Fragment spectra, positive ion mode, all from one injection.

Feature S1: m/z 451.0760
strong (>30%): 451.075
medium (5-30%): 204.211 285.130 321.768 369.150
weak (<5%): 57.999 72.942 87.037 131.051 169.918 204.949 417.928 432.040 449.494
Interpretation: Not annotated. Retention 6.7 min.

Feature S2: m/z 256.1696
strong (>30%): 167.085 [C13H11+ loss of C4H11NO]
weak (<5%): 158.839 160.191 177.859 186.910
Interpretation: Ion formula C17H22NO+; adduct and structure open. Retention 6.7 min.

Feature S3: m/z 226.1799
strong (>30%): 180.175 [C12H22N+ loss of CH2O2] 226.180 [C13H24NO2+ (precursor)]
medium (5-30%): 81.070 [C6H9+ loss of C7H15NO2] 83.085 [C6H11+ loss of C7H13NO2] 95.085 [C7H11+ loss of C6H13NO2] 163.148 [C12H19+ loss of CH5NO2] 173.132 [C13H17+ loss of 2 H2O + NH3] 181.159 [C12H21O+ loss of CH3NO] 198.185 [C12H24NO+ loss of CO] 208.169 [C13H22NO+ loss of H2O]
weak (<5%): 97.101 [C7H13+ loss of C6H11NO2] 107.085 [C8H11+ loss of C5H13NO2] 121.101 [C9H13+ loss of C4H11NO2] 124.112 [C8H14N+ loss of C5H10O2]
Interpretation: Ion formula C13H24NO2+; adduct and structure open. Retention 6.4 min.

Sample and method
Mass spectrometer: LTQ Orbitrap Elite
Study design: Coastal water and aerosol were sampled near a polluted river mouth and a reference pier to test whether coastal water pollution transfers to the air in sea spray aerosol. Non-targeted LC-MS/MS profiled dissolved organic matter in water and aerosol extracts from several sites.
Run type: blank
Method: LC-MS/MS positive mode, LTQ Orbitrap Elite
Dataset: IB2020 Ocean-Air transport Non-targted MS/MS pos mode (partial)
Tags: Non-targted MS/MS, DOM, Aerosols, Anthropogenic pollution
